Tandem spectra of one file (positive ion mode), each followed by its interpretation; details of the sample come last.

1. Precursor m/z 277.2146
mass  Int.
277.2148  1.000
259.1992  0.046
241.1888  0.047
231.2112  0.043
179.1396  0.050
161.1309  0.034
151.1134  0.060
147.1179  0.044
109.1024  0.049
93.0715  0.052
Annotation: Composition C18H29O2+; not identified further. Elutes at 6.1 min.

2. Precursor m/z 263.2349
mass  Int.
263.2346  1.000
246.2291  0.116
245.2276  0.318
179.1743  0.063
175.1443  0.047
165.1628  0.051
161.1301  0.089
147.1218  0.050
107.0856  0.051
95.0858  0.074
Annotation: Peaks explained: 245.2276 C18H29+, 95.0858 C7H11+. Composition C18H31O+; not identified further. Elutes at 6.2 min.

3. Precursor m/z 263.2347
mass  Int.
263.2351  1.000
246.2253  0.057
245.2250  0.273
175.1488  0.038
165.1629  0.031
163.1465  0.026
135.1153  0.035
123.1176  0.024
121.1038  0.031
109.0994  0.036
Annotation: Composition C18H31O+; not identified further. Elutes at 6.2 min.

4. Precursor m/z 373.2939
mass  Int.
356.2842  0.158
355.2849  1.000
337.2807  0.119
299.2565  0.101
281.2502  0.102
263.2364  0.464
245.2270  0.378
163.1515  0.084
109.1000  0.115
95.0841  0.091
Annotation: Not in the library, but it fragments like MG 18:2 offset by +18.0106 = +H2O. Ion formula C21H41O5+. Treat the relationship as a lead only. Elutes at 6.3 min.

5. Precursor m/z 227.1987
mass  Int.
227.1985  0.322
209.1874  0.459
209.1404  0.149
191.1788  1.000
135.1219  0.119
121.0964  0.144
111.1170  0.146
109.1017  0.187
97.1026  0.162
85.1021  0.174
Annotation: Main product ions: 191.1788 C14H23+, 109.1017 C8H13+, 97.1026 C7H13+, 85.1021 C6H13+. Composition C14H27O2+; not identified further. Elutes at 6.5 min.
Ranked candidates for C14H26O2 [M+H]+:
  0.32 delta-Tetradecalactone, CCCCCCCCCC1CCCC(=O)O1
  0.04 gamma-Tetradecalactone, CCCCCCCCCCC1CCC(=O)O1
  0.03 5-(5-methylnonyl)oxolan-2-one, CCCCC(C)CCCCC1CCC(=O)O1
  0.61 other

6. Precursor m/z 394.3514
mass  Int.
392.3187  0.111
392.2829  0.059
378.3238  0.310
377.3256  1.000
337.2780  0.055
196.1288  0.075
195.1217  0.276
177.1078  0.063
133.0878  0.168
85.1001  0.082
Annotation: Assigned ions: 378.3238 C20H44NO5+, 377.3256 C21H45O5+, 195.1217 C8H19O5+. Composition C21H48NO5+; not identified further. Class: Organooxygen compounds. Elutes at 6.9 min.

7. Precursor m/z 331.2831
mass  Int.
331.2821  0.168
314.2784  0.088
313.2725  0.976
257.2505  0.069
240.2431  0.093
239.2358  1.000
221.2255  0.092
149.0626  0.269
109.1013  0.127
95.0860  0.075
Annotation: Neutral losses: H2O (water) to 313.2725. Level 3: C19H38O4 | [M+H]+ | MG 16:0 or isomer. Ambiguous: Ceratodictyol fits too. Belongs to monoacylglycerol. Elutes at 7.1 min.

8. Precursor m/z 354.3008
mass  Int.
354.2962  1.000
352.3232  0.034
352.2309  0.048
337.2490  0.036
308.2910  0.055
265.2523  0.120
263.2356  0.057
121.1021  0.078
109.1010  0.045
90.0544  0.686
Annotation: Ion C21H40NO3+, likely [M+H]+ of C21H39NO3; structure open. Class: Carboxylic acids and derivatives. Elutes at 7.1 min.

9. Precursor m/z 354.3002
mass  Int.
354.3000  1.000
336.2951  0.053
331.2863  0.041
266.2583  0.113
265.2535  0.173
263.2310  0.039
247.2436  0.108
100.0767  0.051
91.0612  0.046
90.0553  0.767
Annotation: Ion C21H40NO3+, likely [M+H]+ of C21H39NO3; structure open. Class: Carboxylic acids and derivatives. Elutes at 7.1 min.

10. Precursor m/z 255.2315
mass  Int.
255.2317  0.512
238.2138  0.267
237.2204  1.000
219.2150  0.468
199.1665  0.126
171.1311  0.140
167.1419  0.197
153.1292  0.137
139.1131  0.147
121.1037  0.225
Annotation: Composition C16H31O2+; not identified further. Elutes at 7.2 min.

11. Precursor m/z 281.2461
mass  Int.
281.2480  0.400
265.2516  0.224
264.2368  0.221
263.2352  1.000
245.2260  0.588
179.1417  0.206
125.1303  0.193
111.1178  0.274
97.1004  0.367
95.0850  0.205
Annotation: Main product ions: 263.2352 C18H31O+, 245.2260 C18H29+, 111.1178 C8H15+, 97.1004 C7H13+. Composition C18H33O2+; not identified further. Class: Fatty Acyls. Elutes at 7.3 min.

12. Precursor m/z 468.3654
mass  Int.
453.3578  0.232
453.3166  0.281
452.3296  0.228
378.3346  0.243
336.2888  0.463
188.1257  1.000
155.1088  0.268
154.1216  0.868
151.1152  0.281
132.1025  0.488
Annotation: Unknown. Elutes at 7.4 min.

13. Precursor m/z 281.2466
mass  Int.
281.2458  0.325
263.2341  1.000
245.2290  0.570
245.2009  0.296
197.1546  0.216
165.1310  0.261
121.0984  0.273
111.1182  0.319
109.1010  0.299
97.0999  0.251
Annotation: Composition C18H33O2+; not identified further. Class: Fatty Acyls. Elutes at 7.4 min.

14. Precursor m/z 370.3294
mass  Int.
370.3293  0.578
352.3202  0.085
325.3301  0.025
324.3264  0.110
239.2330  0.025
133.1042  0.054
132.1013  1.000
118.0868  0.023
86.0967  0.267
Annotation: Fragments: 352.3202 C22H42NO2+, 324.3264 C21H42NO+, 132.1013 C6H14NO2+, 86.0967 C5H12N+. C22H43NO3, seen as [M+H]+. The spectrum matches Leu-C16:0, C(CCCCCCCCC)CCCCCC(=O)NC(CC(C)C)C(=O)O (MSI level 2). Branching and double-bond position are not determined by this spectrum. Elutes at 7.5 min.

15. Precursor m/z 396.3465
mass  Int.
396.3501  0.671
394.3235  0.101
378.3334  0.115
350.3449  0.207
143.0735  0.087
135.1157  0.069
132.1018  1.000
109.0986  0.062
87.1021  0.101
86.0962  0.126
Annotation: Main product ions: 378.3334 C24H44NO2+, 350.3449 C23H44NO+, 135.1157 C10H15+, 132.1018 C6H14NO2+, 86.0962 C5H12N+. Ion C24H46NO3+, likely [M+H]+ of C24H45NO3; structure open. Class: Carboxylic acids and derivatives. Elutes at 7.7 min.

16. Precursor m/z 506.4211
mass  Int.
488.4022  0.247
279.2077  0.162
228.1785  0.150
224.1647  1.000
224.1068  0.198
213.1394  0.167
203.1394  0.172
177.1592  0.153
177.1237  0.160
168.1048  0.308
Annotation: Not annotated. Elutes at 8.8 min.

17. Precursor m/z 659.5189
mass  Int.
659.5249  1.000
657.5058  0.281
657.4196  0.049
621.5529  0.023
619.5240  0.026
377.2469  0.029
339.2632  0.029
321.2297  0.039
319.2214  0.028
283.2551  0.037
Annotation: Unassigned. Elutes at 9.5 min.

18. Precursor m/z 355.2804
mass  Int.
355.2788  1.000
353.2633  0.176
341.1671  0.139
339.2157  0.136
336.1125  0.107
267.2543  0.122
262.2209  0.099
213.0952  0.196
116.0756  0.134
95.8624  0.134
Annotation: Unknown. Elutes at 9.7 min.

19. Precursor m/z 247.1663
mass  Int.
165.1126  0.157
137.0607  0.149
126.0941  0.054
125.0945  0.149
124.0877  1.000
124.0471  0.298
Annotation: Assigned ions: 165.1126 C8H13N4+, 124.0877 C6H10N3+. Composition C12H19N6+; not identified further. Elutes at 9.9 min.

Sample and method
Source given for the study: environmental samples
Mass spectrometer: maXis
Material: soil swab near human cadaver
Setting: semi-arid steppe facility
Method: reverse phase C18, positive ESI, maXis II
Treatment: cadaver decomposition
Title: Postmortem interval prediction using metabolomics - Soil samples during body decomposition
